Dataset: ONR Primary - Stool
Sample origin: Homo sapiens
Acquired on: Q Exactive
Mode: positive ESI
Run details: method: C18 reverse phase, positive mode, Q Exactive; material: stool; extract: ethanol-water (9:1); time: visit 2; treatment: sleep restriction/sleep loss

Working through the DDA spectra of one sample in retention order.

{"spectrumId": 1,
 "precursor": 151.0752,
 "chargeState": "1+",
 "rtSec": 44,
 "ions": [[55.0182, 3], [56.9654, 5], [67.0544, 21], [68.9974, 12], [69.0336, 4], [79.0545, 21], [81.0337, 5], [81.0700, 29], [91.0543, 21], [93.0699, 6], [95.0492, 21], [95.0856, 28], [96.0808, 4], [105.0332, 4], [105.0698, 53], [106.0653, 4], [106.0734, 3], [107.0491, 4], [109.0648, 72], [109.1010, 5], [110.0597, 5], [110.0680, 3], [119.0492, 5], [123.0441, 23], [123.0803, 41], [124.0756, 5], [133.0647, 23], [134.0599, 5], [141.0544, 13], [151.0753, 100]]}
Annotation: The ion is C9H11O2+. Estimated probability 1.00.
Annotated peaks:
- 151.0753 C9H11O2+ (precursor)
- 133.0647 C9H9O+ (H2O lost)
- 123.0803 C8H11O+ (CO lost)
- 123.0441 C7H7O2+ (C2H4 lost)
- 119.0492 C8H7O+ (CH4O lost)
- 109.0648 C7H9O+ (C2H2O lost)
- 107.0491 C7H7O+ (C2H4O lost)
- 105.0698 C8H9+ (CH2O2 lost)
- 105.0332 C7H5O+ (C2H6O lost)
- 95.0856 C7H11+ (C2O2 lost)
- 95.0492 C6H7O+ (C3H4O lost)
- 93.0699 C7H9+ (C2H2O2 lost)
- 91.0543 C7H7+ (C2H4O2 lost)
- 81.0700 C6H9+ (C3H2O2 lost)
- 81.0337 C5H5O+ (C4H6O lost)
- 79.0545 C6H7+ (C3H4O2 lost)
- 69.0336 C4H5O+ (C5H6O lost)
- 68.9974 C3HO2+ (C6H10 lost)
- 67.0544 C5H7+ (C4H4O2 lost)
- 55.0182 C3H3O+ (C6H8O lost)

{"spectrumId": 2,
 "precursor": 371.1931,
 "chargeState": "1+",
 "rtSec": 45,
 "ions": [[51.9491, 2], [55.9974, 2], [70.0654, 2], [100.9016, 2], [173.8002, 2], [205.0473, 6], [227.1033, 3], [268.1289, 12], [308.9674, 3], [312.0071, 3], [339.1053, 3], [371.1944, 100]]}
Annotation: No annotation.

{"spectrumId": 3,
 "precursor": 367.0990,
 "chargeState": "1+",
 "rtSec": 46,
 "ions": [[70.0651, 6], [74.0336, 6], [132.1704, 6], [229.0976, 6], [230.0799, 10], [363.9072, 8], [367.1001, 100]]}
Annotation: Not annotated.

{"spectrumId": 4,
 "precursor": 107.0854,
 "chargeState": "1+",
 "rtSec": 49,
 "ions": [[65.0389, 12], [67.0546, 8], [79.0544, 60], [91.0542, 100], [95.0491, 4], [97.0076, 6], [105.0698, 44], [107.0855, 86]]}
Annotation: The ion is C8H11+. Estimated probability 1.00.
Annotated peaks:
- 107.0855 C8H11+ (precursor)
- 91.0542 C7H7+ (CH4 lost)
- 79.0544 C6H7+ (C2H4 lost)
- 67.0546 C5H7+ (C3H4 lost)
- 65.0389 C5H5+ (C3H6 lost)

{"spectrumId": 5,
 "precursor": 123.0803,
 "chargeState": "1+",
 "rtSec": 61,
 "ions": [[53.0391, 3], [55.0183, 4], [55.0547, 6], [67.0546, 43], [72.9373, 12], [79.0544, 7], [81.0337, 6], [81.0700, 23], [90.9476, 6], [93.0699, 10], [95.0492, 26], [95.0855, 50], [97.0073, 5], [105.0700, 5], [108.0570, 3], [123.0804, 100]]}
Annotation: The ion is C8H11O+. Estimated probability 1.00.
Annotated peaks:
- 123.0804 C8H11O+ (precursor)
- 105.0700 C8H9+ (H2O lost)
- 95.0855 C7H11+ (CO lost)
- 95.0492 C6H7O+ (C2H4 lost)
- 93.0699 C7H9+ (CH2O lost)
- 81.0700 C6H9+ (C2H2O lost)
- 81.0337 C5H5O+ (C3H6 lost)
- 79.0544 C6H7+ (C2H4O lost)
- 67.0546 C5H7+ (C3H4O lost)
- 55.0547 C4H7+ (C4H4O lost)
- 55.0183 C3H3O+ (C5H8 lost)
- 53.0391 C4H5+ (C4H6O lost)

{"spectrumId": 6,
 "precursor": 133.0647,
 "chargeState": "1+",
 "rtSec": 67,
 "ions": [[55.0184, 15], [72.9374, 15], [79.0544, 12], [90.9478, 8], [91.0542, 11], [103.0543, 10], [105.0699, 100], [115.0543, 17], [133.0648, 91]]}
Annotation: The ion is C9H9O+. Estimated probability 1.00.
Annotated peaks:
- 133.0648 C9H9O+ (precursor)
- 115.0543 C9H7+ (H2O lost)
- 105.0699 C8H9+ (CO lost)
- 103.0543 C8H7+ (CH2O lost)
- 91.0542 C7H7+ (C2H2O lost)
- 79.0544 C6H7+ (C3H2O lost)
- 55.0184 C3H3O+ (C6H6 lost)

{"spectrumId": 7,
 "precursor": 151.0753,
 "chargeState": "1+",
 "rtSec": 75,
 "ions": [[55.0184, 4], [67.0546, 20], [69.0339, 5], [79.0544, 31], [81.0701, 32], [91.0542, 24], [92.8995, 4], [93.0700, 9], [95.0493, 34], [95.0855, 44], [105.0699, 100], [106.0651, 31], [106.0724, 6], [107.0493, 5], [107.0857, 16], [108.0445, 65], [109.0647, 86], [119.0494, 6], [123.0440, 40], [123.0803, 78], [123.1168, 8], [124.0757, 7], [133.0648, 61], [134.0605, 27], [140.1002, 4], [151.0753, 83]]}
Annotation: The ion is C9H11O2+. Estimated probability 1.00.
Annotated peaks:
- 151.0753 C9H11O2+ (precursor)
- 133.0648 C9H9O+ (H2O lost)
- 123.0803 C8H11O+ (CO lost)
- 123.0440 C7H7O2+ (C2H4 lost)
- 119.0494 C8H7O+ (CH4O lost)
- 109.0647 C7H9O+ (C2H2O lost)
- 107.0857 C8H11+ (CO2 lost)
- 107.0493 C7H7O+ (C2H4O lost)
- 105.0699 C8H9+ (CH2O2 lost)
- 95.0855 C7H11+ (C2O2 lost)
- 95.0493 C6H7O+ (C3H4O lost)
- 93.0700 C7H9+ (C2H2O2 lost)
- 91.0542 C7H7+ (C2H4O2 lost)
- 81.0701 C6H9+ (C3H2O2 lost)
- 79.0544 C6H7+ (C3H4O2 lost)
- 69.0339 C4H5O+ (C5H6O lost)
- 67.0546 C5H7+ (C4H4O2 lost)
- 55.0184 C3H3O+ (C6H8O lost)

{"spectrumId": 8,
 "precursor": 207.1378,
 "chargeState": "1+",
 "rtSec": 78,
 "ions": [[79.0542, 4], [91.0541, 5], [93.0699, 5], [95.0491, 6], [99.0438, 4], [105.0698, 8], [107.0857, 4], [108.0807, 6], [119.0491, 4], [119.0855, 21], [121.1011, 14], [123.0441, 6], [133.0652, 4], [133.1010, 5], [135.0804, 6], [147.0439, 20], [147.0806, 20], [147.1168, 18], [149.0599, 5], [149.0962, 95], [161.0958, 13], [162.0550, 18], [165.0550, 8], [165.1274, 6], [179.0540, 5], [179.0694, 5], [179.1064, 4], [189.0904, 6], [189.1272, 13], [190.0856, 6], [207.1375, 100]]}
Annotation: The ion is C13H19O2+. Estimated probability 0.99.
Annotated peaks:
- 207.1375 C13H19O2+ (precursor)
- 189.1272 C13H17O+ (H2O lost)
- 179.1064 C11H15O2+ (C2H4 lost)
- 165.1274 C11H17O+ (C2H2O lost)
- 161.0958 C11H13O+ (C2H6O lost)
- 149.0962 C10H13O+ (C3H6O lost)
- 149.0599 C9H9O2+ (C4H10 lost)
- 147.1168 C11H15+ (C2H4O2 lost)
- 147.0806 C10H11O+ (C3H8O lost)
- 135.0804 C9H11O+ (C4H8O lost)
- 133.1010 C10H13+ (C3H6O2 lost)
- 133.0652 C9H9O+ (C4H10O lost)
- 123.0441 C7H7O2+ (C6H12 lost)
- 119.0855 C9H11+ (C4H8O2 lost)
- 119.0491 C8H7O+ (C5H12O lost)
- 107.0857 C8H11+
- 105.0698 C8H9+
- 99.0438 C5H7O2+
- 95.0491 C6H7O+
- 93.0699 C7H9+
- 91.0541 C7H7+
- 79.0542 C6H7+
Possible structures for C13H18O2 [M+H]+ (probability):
- 5% 4-Oxo-b-ionone, CC(=O)C=CC1=C(C)C(=O)CCC1(C)C
- 5% 3,5,5-trimethyl-4-[(E)-3-oxobut-1-enyl]cyclohex-2-en-1-one, CC(=O)C=CC1C(C)=CC(=O)CC1(C)C
- 90% not listed

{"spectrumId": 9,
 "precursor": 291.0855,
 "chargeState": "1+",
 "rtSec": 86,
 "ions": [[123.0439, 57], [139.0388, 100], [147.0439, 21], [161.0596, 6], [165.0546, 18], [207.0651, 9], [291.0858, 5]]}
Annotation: [M+H]+, C15H14O6, Oc1cc(O)c2c(c1)OC(c1ccc(O)c(O)c1)C(O)C2, epicatechin [level 2] Ambiguous: 3`,4,4`,5,7-Pentahydroxyflavan (Oc1cc(O)c2c(c1)OC(c1ccc(O)c(O)c1)CC2O) fits too. Compound class: Flavonoids.
Annotated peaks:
- 291.0858 C15H15O6+ (precursor)
- 207.0651 C11H11O4+ (C4H4O2 lost)
- 165.0546 C9H9O3+
- 161.0596 C10H9O2+
- 147.0439 C9H7O2+
- 139.0388 C7H7O3+
- 123.0439 C7H7O2+

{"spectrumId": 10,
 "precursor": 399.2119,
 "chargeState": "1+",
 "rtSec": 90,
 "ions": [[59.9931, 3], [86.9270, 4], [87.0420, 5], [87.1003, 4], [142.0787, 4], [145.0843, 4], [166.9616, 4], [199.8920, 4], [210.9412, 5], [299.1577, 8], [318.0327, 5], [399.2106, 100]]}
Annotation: Unknown.

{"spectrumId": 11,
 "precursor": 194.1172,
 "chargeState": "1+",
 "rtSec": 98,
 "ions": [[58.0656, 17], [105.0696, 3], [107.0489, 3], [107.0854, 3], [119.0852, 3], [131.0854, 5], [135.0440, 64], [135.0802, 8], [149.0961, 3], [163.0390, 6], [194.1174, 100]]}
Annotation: C11H16NO2+; most likely C11H16NO2 as [M]+. No structure assigned. Estimated probability 0.83.
Annotated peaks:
- 194.1174 C11H16NO2+ (precursor)
- 149.0961 C10H13O+ (CH3NO lost)
- 135.0802 C9H11O+ (C2H5NO lost)
- 135.0440 C8H7O2+ (C3H9N lost)
- 131.0854 C10H11+ (CH5NO2 lost)
- 119.0852 C9H11+ (C2H5NO2 lost)
- 107.0854 C8H11+ (C3H5NO2 lost)
- 107.0489 C7H7O+ (C4H9NO lost)
- 105.0696 C8H9+ (C3H7NO2 lost)
- 58.0656 C3H8N+
Possible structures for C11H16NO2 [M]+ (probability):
- 51% (4-carboxyphenyl)methyl-trimethylazanium, C[N+](C)(C)Cc1ccc(C(=O)O)cc1
- 6% (3-carboxyphenyl)methyl-trimethylazanium, C[N+](C)(C)Cc1cccc(C(=O)O)c1
- 43% not listed

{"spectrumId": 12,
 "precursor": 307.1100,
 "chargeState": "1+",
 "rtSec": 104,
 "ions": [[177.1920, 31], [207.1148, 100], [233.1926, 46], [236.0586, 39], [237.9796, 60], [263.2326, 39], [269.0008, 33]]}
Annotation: No annotation.

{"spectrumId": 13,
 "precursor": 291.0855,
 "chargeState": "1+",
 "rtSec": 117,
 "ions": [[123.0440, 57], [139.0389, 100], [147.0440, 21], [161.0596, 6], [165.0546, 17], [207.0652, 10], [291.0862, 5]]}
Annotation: Level 2: epicatechin | C15H14O6 | [M+H]+ | Oc1cc(O)c2c(c1)OC(c1ccc(O)c(O)c1)C(O)C2 Ambiguous: 3`,4,4`,5,7-Pentahydroxyflavan (Oc1cc(O)c2c(c1)OC(c1ccc(O)c(O)c1)CC2O) fits too. Belongs to Flavonoids.
Annotated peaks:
- 291.0862 C15H15O6+ (precursor)
- 207.0652 C11H11O4+ (C4H4O2 lost)
- 165.0546 C9H9O3+
- 161.0596 C10H9O2+
- 147.0440 C9H7O2+
- 139.0389 C7H7O3+
- 123.0440 C7H7O2+

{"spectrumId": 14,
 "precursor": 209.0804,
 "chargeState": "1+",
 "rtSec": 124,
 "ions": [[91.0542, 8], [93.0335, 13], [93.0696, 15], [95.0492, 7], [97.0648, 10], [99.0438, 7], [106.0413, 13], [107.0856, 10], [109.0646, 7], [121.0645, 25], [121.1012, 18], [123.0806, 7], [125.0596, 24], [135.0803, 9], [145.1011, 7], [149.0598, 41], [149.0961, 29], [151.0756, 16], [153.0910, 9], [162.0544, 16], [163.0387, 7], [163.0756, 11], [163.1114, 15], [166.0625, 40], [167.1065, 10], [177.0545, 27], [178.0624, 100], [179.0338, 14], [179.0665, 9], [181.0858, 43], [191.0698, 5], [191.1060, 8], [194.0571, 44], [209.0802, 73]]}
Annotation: Tentative composition C11H13O4+. Estimated probability 0.88.
Annotated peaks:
- 209.0802 C11H13O4+ (precursor)
- 194.0571 C10H10O4+•
- 191.0698 C11H11O3+ (H2O lost)
- 181.0858 C10H13O3+ (CO lost)
- 179.0338 C9H7O4+ (C2H6 lost)
- 178.0624 C10H10O3+•
- 177.0545 C10H9O3+ (CH4O lost)
- 166.0625 C9H10O3+•
- 163.0756 C10H11O2+ (CH2O2 lost)
- 163.0387 C9H7O3+ (C2H6O lost)
- 153.0910 C9H13O2+ (C2O2 lost)
- 151.0756 C9H11O2+ (C2H2O2 lost)
- 149.0598 C9H9O2+ (C2H4O2 lost)
- 135.0803 C9H11O+ (C2H2O3 lost)
- 125.0596 C7H9O2+ (C4H4O2 lost)
- 123.0806 C8H11O+ (C3H2O3 lost)
- 121.0645 C8H9O+ (C3H4O3 lost)
- 109.0646 C7H9O+
- 107.0856 C8H11+
- 106.0413 C7H6O+•
- 99.0438 C5H7O2+
- 97.0648 C6H9O+
- 95.0492 C6H7O+
- 93.0696 C7H9+
- 93.0335 C6H5O+
- 91.0542 C7H7+

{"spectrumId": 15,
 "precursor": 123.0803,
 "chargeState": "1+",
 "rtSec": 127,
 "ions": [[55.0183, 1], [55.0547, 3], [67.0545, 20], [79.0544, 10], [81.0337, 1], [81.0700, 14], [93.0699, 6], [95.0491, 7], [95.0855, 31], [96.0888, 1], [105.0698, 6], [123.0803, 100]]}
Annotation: The ion is C8H11O+. Possibly formed in the source. Estimated probability 1.00.
Annotated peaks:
- 123.0803 C8H11O+ (precursor)
- 105.0698 C8H9+ (H2O lost)
- 95.0855 C7H11+ (CO lost)
- 95.0491 C6H7O+ (C2H4 lost)
- 93.0699 C7H9+ (CH2O lost)
- 81.0700 C6H9+ (C2H2O lost)
- 81.0337 C5H5O+ (C3H6 lost)
- 79.0544 C6H7+ (C2H4O lost)
- 67.0545 C5H7+ (C3H4O lost)
- 55.0547 C4H7+ (C4H4O lost)
- 55.0183 C3H3O+ (C5H8 lost)

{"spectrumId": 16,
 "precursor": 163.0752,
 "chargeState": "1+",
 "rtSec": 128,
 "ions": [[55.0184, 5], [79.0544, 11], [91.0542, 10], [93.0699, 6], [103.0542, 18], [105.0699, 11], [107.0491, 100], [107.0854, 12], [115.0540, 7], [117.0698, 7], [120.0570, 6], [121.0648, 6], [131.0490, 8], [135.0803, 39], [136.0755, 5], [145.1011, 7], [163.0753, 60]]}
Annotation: The ion is C10H11O2+. Estimated probability 1.00.
Annotated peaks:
- 163.0753 C10H11O2+ (precursor)
- 135.0803 C9H11O+ (CO lost)
- 131.0490 C9H7O+ (CH4O lost)
- 121.0648 C8H9O+ (C2H2O lost)
- 117.0698 C9H9+ (CH2O2 lost)
- 115.0540 C9H7+ (CH4O2 lost)
- 107.0854 C8H11+ (C2O2 lost)
- 107.0491 C7H7O+ (C3H4O lost)
- 105.0699 C8H9+ (C2H2O2 lost)
- 103.0542 C8H7+ (C2H4O2 lost)
- 93.0699 C7H9+ (C3H2O2 lost)
- 91.0542 C7H7+ (C3H4O2 lost)
- 79.0544 C6H7+ (C4H4O2 lost)
- 55.0184 C3H3O+
Possible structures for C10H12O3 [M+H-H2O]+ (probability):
- 6% Coniferyl alcohol, COc1cc(C=CCO)ccc1O
- 4% Methyl 3-(4-hydroxyphenyl)propionate, COC(=O)CCc1ccc(O)cc1
- 90% not listed

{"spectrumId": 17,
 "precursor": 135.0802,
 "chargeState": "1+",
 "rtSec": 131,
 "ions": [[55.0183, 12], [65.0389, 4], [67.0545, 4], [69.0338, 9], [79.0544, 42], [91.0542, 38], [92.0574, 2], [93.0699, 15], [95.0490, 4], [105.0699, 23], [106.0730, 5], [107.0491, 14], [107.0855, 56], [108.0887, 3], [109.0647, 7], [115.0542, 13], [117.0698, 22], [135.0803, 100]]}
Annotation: The ion is C9H11O+. Estimated probability 1.00.
Annotated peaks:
- 135.0803 C9H11O+ (precursor)
- 117.0698 C9H9+ (H2O lost)
- 109.0647 C7H9O+ (C2H2 lost)
- 107.0855 C8H11+ (CO lost)
- 107.0491 C7H7O+ (C2H4 lost)
- 105.0699 C8H9+ (CH2O lost)
- 95.0490 C6H7O+ (C3H4 lost)
- 93.0699 C7H9+ (C2H2O lost)
- 91.0542 C7H7+ (C2H4O lost)
- 79.0544 C6H7+ (C3H4O lost)
- 69.0338 C4H5O+ (C5H6 lost)
- 67.0545 C5H7+ (C4H4O lost)
- 65.0389 C5H5+ (C4H6O lost)
- 55.0183 C3H3O+ (C6H8 lost)

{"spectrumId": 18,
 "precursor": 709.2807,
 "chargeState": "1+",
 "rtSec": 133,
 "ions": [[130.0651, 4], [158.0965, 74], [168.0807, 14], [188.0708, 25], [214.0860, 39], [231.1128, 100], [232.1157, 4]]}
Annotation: No annotation.
